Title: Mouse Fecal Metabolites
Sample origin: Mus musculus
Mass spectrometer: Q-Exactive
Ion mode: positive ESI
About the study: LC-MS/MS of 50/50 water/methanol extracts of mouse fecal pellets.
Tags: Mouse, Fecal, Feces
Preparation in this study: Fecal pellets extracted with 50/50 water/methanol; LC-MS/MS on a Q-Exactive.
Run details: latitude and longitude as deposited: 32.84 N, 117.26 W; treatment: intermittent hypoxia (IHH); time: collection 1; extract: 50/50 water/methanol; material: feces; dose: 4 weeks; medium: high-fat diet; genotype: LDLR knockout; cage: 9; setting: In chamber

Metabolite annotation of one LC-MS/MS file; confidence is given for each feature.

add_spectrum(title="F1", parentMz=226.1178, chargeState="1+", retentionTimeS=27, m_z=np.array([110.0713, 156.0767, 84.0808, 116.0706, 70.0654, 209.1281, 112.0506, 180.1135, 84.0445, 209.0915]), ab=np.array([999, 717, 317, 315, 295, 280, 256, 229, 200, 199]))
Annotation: C10H16N3O3+; most likely C10H15N3O3 as [M+H]+. No structure assigned.
Assigned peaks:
  70.0654: C4H8N+
  84.0445: C4H6NO+
  84.0808: C5H10N+
  110.0713: C5H8N3+
  112.0506: C4H6N3O+
  116.0706: C5H10NO2+
  156.0767: C6H10N3O2+
  180.1135: C9H14N3O+
  209.0915: C10H13N2O3+

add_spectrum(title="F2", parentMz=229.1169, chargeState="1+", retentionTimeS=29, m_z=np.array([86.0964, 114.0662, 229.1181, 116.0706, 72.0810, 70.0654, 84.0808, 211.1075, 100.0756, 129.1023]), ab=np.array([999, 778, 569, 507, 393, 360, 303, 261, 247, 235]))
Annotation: Tentative composition C10H17N2O4+.
Assigned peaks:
  70.0654: C4H8N+
  72.0810: C4H10N+
  84.0808: C5H10N+
  86.0964: C5H12N+
  100.0756: C5H10NO+
  116.0706: C5H10NO2+
  129.1023: C6H13N2O+
  211.1075: C10H15N2O3+
  229.1181: C10H17N2O4+ (precursor)

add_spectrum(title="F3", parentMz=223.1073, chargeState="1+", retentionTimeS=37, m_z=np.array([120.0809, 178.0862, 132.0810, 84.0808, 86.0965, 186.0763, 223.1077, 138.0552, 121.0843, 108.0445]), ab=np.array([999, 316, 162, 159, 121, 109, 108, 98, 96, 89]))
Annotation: C11H15N2O3+; most likely C11H14N2O3 as [M+H]+. No structure assigned.
Assigned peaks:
  84.0808: C5H10N+
  86.0965: C5H12N+
  108.0445: C6H6NO+
  120.0809: C8H10N+
  132.0810: C9H10N+
  138.0552: C7H8NO2+
  178.0862: C10H12NO2+
  223.1077: C11H15N2O3+ (precursor)
Candidates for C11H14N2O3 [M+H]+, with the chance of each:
  0.20 Glycyl-phenylalanine, NCC(=O)NC(Cc1ccccc1)C(=O)O
  0.80 not listed

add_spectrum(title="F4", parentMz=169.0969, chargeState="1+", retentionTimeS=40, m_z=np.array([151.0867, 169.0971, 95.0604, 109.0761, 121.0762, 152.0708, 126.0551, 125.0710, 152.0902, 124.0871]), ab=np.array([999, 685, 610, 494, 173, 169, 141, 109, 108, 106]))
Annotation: C8H13N2O2+; most likely C8H12N2O2 as [M+H]+. No structure assigned.
Assigned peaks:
  95.0604: C5H7N2+
  109.0761: C6H9N2+
  121.0762: C7H9N2+
  125.0710: C6H9N2O+
  126.0551: C6H8NO2+
  151.0867: C8H11N2O+
  152.0708: C8H10NO2+
  169.0971: C8H13N2O2+ (precursor)

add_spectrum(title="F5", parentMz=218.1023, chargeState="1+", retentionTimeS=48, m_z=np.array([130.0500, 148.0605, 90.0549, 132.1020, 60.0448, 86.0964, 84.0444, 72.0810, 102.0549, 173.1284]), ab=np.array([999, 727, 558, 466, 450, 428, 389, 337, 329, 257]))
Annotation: C9H16NO5+; most likely C9H15NO5 as [M+H]+. No structure assigned. Likely class: Carboxylic acids and derivatives.
Assigned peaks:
  60.0448: C2H6NO+
  72.0810: C4H10N+
  84.0444: C4H6NO+
  86.0964: C5H12N+
  90.0549: C3H8NO2+
  102.0549: C4H8NO2+
  130.0500: C5H8NO3+
  132.1020: C6H14NO2+
  148.0605: C5H10NO4+
Candidates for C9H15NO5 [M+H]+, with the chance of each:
  0.45 2-(butanoylamino)pentanedioic acid, CCCC(=O)NC(CCC(=O)O)C(=O)O
  0.55 not listed

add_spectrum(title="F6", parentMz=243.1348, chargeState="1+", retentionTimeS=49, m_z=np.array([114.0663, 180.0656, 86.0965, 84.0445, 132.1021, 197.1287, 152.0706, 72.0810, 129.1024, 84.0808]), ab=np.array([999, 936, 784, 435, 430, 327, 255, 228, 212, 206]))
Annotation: Ion formula C11H19N2O4+; adduct and structure open.
Assigned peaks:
  72.0810: C4H10N+
  84.0445: C4H6NO+
  84.0808: C5H10N+
  86.0965: C5H12N+
  129.1024: C6H13N2O+
  132.1021: C6H14NO2+
  152.0706: C8H10NO2+
  180.0656: C9H10NO3+
  197.1287: C10H17N2O2+

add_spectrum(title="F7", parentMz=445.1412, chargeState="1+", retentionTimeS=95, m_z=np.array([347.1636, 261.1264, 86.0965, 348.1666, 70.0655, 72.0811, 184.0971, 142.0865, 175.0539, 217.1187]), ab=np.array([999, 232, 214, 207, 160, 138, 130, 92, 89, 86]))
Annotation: C15H30N2O9PS+; most likely C15H29N2O9PS as [M+H]+. No structure assigned. Likely class: Carboxylic acids and derivatives.
Assigned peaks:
  70.0655: C4H8N+
  72.0811: C4H10N+
  86.0965: C5H12N+
  142.0865: C7H12NO2+
  184.0971: C9H14NO3+
  347.1636: C15H27N2O5S+

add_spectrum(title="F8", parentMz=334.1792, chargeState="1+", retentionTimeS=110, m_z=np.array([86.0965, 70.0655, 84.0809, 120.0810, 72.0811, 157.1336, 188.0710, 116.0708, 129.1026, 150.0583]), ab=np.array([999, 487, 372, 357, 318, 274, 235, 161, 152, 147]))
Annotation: C14H28N3O4S+; most likely C14H27N3O4S as [M+H]+. No structure assigned.
Assigned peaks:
  70.0655: C4H8N+
  72.0811: C4H10N+
  84.0809: C5H10N+
  86.0965: C5H12N+
  116.0708: C5H10NO2+
  120.0810: C8H10N+
  129.1026: C6H13N2O+
  150.0583: C5H12NO2S+
  157.1336: C8H17N2O+
Candidates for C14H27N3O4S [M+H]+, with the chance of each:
  0.30 Ala-Ile-Met, CCC(C)C(NC(=O)C(C)N)C(=O)NC(CCSC)C(=O)O
  0.08 Ala-Leu-Met, CSCCC(NC(=O)C(CC(C)C)NC(=O)C(C)N)C(=O)O
  0.62 not listed

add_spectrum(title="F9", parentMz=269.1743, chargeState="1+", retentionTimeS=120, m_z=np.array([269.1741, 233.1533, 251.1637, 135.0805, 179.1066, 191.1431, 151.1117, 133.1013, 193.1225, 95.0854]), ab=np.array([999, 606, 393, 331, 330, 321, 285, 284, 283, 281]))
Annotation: Ion formula C15H25O4+; adduct and structure open.
Assigned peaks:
  95.0854: C7H11+
  133.1013: C10H13+
  135.0805: C9H11O+
  151.1117: C10H15O+
  179.1066: C11H15O2+
  191.1431: C13H19O+
  193.1225: C12H17O2+
  233.1533: C15H21O2+
  251.1637: C15H23O3+
  269.1741: C15H25O4+ (precursor)

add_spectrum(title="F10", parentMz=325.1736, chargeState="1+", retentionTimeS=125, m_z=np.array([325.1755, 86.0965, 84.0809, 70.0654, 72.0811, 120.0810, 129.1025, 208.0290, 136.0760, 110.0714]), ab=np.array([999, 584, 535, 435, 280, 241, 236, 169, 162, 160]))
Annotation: Ion formula C16H25N2O5+; adduct and structure open.
Assigned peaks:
  70.0654: C4H8N+
  72.0811: C4H10N+
  84.0809: C5H10N+
  86.0965: C5H12N+
  120.0810: C8H10N+
  129.1025: C6H13N2O+
  136.0760: C8H10NO+
  325.1755: C16H25N2O5+ (precursor)

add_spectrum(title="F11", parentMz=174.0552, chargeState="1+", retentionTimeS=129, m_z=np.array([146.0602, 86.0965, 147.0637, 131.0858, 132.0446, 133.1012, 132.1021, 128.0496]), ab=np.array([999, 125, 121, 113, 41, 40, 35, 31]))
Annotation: Ion formula C10H8NO2+; adduct and structure open.
Assigned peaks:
  132.0446: C8H6NO+
  146.0602: C9H8NO+
Candidates, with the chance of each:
  0.09 N-Phenylmaleimide, O=C1C=CC(=O)N1c1ccccc1 as [M+H]+
  0.06 (2-oxo-2,3-dihydro-1H-indol-3-yl)acetic acid, O=C(O)CC1C(O)=Nc2ccccc21 as [M+H-H2O]+
  0.85 not listed

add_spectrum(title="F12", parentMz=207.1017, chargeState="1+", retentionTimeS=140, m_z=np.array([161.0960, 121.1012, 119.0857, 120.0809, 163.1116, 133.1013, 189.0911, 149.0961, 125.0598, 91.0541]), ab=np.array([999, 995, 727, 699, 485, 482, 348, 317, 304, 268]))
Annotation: Level 4: C12H15O3+.
Assigned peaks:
  91.0541: C7H7+
  119.0857: C9H11+
  121.1012: C9H13+
  125.0598: C7H9O2+
  133.1013: C10H13+
  149.0961: C10H13O+
  161.0960: C11H13O+
  163.1116: C11H15O+
  189.0911: C12H13O2+

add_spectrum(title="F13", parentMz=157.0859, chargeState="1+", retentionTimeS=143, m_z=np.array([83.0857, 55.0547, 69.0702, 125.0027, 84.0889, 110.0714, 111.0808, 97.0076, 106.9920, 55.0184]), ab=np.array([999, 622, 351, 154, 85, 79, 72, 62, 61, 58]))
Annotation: Ion formula C8H13O3+; adduct and structure open.
Assigned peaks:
  55.0184: C3H3O+
  55.0547: C4H7+
  69.0702: C5H9+
  83.0857: C6H11+
  111.0808: C7H11O+

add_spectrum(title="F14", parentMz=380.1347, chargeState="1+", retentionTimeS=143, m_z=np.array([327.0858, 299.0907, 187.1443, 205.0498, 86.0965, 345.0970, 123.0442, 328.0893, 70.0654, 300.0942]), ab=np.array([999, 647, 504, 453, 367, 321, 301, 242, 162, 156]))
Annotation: Ion formula C18H22NO8+; adduct and structure open.
Assigned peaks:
  123.0442: C7H7O2+
  205.0498: C11H9O4+
  299.0907: C17H15O5+
  327.0858: C18H15O6+
  345.0970: C18H17O7+

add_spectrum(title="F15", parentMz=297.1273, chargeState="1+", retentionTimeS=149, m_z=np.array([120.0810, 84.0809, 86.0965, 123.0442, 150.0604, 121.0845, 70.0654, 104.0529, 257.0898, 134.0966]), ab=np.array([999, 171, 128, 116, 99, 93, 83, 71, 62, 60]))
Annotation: C14H20N2O3S, [M+H]+: H-Phe-Met-OH or an isomer (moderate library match). CSCCC(NC(=O)C(N)Cc1ccccc1)C(=O)O.
Assigned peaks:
  70.0654: C4H8N+
  84.0809: C5H10N+
  86.0965: C5H12N+
  104.0529: C4H10NS+
  120.0810: C8H10N+

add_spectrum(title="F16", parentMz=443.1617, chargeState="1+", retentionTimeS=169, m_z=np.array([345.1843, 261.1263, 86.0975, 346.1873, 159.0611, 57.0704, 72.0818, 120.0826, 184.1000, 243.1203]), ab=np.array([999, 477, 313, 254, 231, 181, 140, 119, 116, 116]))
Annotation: C16H32N2O8PS+; most likely C16H31N2O8PS as [M+H]+. No structure assigned.
Assigned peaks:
  57.0704: C4H9+
  72.0818: C4H10N+
  86.0975: C5H12N+
  345.1843: C16H29N2O4S+

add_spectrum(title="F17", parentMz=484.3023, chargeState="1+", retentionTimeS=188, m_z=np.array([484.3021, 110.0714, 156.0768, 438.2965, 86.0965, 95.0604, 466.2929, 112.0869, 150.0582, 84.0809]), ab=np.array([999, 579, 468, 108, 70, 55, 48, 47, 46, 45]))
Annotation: C24H42N3O7+; most likely C24H41N3O7 as [M+H]+. No structure assigned.
Assigned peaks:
  84.0809: C5H10N+
  86.0965: C5H12N+
  95.0604: C5H7N2+
  110.0714: C5H8N3+
  112.0869: C5H10N3+
  156.0768: C6H10N3O2+
  438.2965: C23H40N3O5+
  466.2929: C24H40N3O6+
  484.3021: C24H42N3O7+ (precursor)
Candidates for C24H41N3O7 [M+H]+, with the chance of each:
  0.11 CC(CCCCCCCCCC(=O)NC(Cc1cnc[nH]1)C(=O)O)OC1OC(C)C(O)CC1O (in silico)
  0.89 not listed

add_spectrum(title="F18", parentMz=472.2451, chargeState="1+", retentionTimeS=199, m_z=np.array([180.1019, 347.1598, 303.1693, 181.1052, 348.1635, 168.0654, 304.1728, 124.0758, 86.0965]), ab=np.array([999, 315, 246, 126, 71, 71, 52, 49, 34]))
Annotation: No confident match or formula.

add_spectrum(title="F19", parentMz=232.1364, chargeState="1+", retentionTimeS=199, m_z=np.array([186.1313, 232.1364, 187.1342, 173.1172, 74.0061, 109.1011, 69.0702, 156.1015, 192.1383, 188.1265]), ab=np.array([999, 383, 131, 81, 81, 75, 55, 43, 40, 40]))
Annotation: C11H22NO2S+; most likely C11H21NO2S as [M+H]+. No structure assigned.
Assigned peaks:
  69.0702: C5H9+
  74.0061: C2H4NS+
  109.1011: C8H13+
  156.1015: C8H14NO2+
  186.1313: C10H20NS+
  232.1364: C11H22NO2S+ (precursor)

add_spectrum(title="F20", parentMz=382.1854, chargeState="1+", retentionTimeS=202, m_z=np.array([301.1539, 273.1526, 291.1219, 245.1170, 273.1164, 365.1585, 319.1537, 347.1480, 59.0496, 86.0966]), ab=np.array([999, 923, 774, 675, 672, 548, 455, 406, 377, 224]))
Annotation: Ion formula C19H28NO7+; adduct and structure open.
Assigned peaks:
  59.0496: C3H7O+
  245.1170: C15H17O3+
  291.1219: C16H19O5+
  319.1537: C18H23O5+
  347.1480: C19H23O6+
  365.1585: C19H25O7+

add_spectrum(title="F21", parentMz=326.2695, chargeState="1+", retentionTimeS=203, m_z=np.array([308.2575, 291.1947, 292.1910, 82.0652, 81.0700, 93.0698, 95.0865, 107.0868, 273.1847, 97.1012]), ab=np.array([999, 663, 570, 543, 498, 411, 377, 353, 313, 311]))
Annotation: Ion formula C19H36NO3+; adduct and structure open.
Assigned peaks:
  81.0700: C6H9+
  82.0652: C5H8N+
  93.0698: C7H9+
  95.0865: C7H11+
  97.1012: C7H13+
  107.0868: C8H11+
  308.2575: C19H34NO2+

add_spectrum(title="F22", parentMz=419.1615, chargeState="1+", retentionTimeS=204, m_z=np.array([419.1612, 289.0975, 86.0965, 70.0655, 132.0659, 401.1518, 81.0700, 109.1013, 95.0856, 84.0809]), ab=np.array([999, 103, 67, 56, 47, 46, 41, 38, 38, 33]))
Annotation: C19H28N2NaO5S+; most likely C19H28N2O5S as [M+Na]+. No structure assigned. Another ion of the same compound would help confirm this.
Assigned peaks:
  70.0655: C4H8N+
  81.0700: C6H9+
  84.0809: C5H10N+
  86.0965: C5H12N+
  95.0856: C7H11+
  109.1013: C8H13+
  132.0659: C5H10NO3+
  289.0975: C13H18N2NaO2S+
  401.1518: C19H26N2NaO4S+
  419.1612: C19H28N2NaO5S+ (precursor)

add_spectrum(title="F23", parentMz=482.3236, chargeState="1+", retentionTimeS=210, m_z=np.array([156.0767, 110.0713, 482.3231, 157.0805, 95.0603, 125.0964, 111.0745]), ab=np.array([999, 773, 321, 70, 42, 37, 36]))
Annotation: Not annotated.

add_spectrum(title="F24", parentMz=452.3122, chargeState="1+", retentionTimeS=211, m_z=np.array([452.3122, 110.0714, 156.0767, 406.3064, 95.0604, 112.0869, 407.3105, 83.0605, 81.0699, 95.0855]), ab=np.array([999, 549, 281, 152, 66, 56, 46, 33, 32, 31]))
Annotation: Level 3: related to the [M+H-H2O]+ ion of His-CA, CC(CCC(=O)NC(Cc1c[nH]cn1)C(=O)O)C1CCC2C3C(O)CC4CC(O)CCC4(C)C3CC(O)C12C, with -C6H4 (-76.0313 Da). That gives C24H42N3O5+. The formula is firmer than the structure.
Assigned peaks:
  81.0699: C6H9+
  83.0605: C4H7N2+
  95.0604: C5H7N2+
  95.0855: C7H11+
  110.0714: C5H8N3+
  112.0869: C5H10N3+
  156.0767: C6H10N3O2+
  452.3122: C24H42N3O5+ (precursor)

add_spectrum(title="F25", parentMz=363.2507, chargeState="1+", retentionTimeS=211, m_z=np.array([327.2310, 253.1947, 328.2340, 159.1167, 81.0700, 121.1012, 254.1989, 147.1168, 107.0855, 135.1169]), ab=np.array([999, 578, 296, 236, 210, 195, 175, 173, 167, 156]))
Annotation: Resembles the [M+H-H2O]+ spectrum of cholic acid (CC(CCC(=O)O)C1CCC2C3C(O)CC4CC(O)CCC4(C)C3CC(O)C12C, m/z 391.2843); the precursor differs by -C2H4. That gives C22H35O4+. The formula is firmer than the structure.
Assigned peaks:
  81.0700: C6H9+
  107.0855: C8H11+
  121.1012: C9H13+
  135.1169: C10H15+
  147.1168: C11H15+
  159.1167: C12H15+
  327.2310: C22H31O2+

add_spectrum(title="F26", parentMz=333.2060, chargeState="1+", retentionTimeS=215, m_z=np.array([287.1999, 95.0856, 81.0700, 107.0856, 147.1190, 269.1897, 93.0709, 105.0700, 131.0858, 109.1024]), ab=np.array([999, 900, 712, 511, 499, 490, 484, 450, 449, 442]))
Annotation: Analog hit: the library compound | CC1CCC2(CO)C(C(=O)O)=CCCC2C1(C)CCC(CO)CCO | [M+H-2H2O]+ | delta +13.9793 | +O -H2. That gives C20H29O4+. Likely change: CH2 oxidized to a carbonyl. Treat the relationship as a lead only.
Assigned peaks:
  81.0700: C6H9+
  93.0709: C7H9+
  95.0856: C7H11+
  105.0700: C8H9+
  107.0856: C8H11+
  109.1024: C8H13+
  131.0858: C10H11+
  269.1897: C19H25O+
  287.1999: C19H27O2+

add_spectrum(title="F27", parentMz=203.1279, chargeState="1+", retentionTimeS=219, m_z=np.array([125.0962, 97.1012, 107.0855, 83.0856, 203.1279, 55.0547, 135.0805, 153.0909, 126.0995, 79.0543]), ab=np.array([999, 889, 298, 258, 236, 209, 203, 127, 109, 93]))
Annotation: Ion formula C10H19O4+; adduct and structure open.
Assigned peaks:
  55.0547: C4H7+
  79.0543: C6H7+
  83.0856: C6H11+
  97.1012: C7H13+
  107.0855: C8H11+
  125.0962: C8H13O+
  135.0805: C9H11O+
  153.0909: C9H13O2+
  203.1279: C10H19O4+ (precursor)

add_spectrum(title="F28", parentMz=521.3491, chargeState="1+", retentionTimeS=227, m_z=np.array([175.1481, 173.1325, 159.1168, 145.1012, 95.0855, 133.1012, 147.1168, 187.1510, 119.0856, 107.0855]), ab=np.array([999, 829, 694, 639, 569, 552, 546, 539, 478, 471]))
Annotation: C30H49O7+; most likely C30H48O7 as [M+H]+. No structure assigned.
Assigned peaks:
  95.0855: C7H11+
  107.0855: C8H11+
  119.0856: C9H11+
  133.1012: C10H13+
  145.1012: C11H13+
  147.1168: C11H15+
  159.1168: C12H15+
  173.1325: C13H17+
  175.1481: C13H19+

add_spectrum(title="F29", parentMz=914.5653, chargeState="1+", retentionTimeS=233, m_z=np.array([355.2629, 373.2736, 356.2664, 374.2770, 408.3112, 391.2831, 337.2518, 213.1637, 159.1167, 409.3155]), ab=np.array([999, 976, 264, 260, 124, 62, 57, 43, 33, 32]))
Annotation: Unassigned.

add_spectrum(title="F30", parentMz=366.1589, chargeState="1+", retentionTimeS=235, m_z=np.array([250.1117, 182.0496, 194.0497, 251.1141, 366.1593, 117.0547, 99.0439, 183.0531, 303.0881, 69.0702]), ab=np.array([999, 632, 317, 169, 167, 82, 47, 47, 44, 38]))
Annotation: C16H24N5O3S+; most likely C16H23N5O3S as [M+H]+. No structure assigned.
Assigned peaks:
  99.0439: C5H7O2+
  117.0547: C5H9O3+
  182.0496: C6H8N5S+
  194.0497: C7H8N5S+
  250.1117: C11H16N5S+
  366.1593: C16H24N5O3S+ (precursor)
Candidates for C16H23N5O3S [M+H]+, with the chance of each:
  0.19 CSc1nc(NCC=C(C)C)c2ncn(C3CC(O)C(CO)O3)c2n1 (in silico)
  0.81 not listed

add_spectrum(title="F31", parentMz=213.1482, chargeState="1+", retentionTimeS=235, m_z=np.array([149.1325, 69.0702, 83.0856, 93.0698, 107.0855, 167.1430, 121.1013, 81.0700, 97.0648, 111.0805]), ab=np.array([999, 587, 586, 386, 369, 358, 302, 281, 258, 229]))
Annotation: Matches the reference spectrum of Dodecanedioic acid. Formula C12H22O4, ion [M+H-H2O]+, structure O=C(O)CCCCCCCCCCC(=O)O. Chain isomers are possible.
Assigned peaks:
  69.0702: C5H9+
  81.0700: C6H9+
  83.0856: C6H11+
  93.0698: C7H9+
  97.0648: C6H9O+
  107.0855: C8H11+
  111.0805: C7H11O+
  121.1013: C9H13+
  149.1325: C11H17+
  167.1430: C11H19O+

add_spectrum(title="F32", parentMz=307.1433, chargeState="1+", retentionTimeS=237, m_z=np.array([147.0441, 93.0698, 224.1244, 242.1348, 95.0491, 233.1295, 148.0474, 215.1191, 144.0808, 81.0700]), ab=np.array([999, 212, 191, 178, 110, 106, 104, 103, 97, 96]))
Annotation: C19H19N2O2+; most likely C19H18N2O2 as [M+H]+. No structure assigned.
Assigned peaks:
  81.0700: C6H9+
  93.0698: C7H9+
  95.0491: C6H7O+
  144.0808: C10H10N+
  147.0441: C9H7O2+
  215.1191: C13H15N2O+

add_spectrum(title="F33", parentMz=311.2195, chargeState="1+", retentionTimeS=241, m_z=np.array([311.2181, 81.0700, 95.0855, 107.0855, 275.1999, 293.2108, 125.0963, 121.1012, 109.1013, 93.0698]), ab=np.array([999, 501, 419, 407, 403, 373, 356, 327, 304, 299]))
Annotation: Unknown.

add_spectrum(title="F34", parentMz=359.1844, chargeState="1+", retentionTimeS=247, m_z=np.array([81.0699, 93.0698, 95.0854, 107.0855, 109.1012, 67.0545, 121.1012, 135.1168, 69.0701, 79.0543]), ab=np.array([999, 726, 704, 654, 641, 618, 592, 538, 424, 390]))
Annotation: Tentative composition C19H28NaO5+.
Assigned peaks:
  67.0545: C5H7+
  69.0701: C5H9+
  79.0543: C6H7+
  81.0699: C6H9+
  93.0698: C7H9+
  95.0854: C7H11+
  107.0855: C8H11+
  109.1012: C8H13+
  121.1012: C9H13+
  135.1168: C10H15+

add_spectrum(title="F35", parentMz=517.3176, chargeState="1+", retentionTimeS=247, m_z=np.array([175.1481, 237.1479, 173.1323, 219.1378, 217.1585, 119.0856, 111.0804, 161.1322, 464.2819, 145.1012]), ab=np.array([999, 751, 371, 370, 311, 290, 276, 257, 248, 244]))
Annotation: C30H45O7+; most likely C30H44O7 as [M+H]+. No structure assigned. Likely class: Prenol lipids.
Assigned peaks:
  111.0804: C7H11O+
  119.0856: C9H11+
  145.1012: C11H13+
  161.1322: C12H17+
  173.1323: C13H17+
  175.1481: C13H19+
  217.1585: C15H21O+
  219.1378: C14H19O2+
  237.1479: C14H21O3+

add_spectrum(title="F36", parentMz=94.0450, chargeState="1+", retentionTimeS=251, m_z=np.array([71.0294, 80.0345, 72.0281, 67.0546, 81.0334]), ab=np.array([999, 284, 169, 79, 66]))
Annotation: No annotation.

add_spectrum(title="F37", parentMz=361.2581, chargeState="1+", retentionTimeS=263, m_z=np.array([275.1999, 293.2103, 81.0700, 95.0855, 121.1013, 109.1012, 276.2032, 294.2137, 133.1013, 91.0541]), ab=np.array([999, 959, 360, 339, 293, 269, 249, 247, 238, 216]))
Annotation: C19H37O6+; most likely C19H36O6 as [M+H]+. No structure assigned.
Assigned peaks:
  81.0700: C6H9+
  91.0541: C7H7+
  95.0855: C7H11+
  109.1012: C8H13+
  121.1013: C9H13+
  133.1013: C10H13+
  275.1999: C18H27O2+
  293.2103: C18H29O3+

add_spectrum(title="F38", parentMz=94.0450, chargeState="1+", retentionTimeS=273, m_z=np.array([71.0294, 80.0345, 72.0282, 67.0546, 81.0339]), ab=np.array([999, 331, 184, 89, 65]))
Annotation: Not annotated.
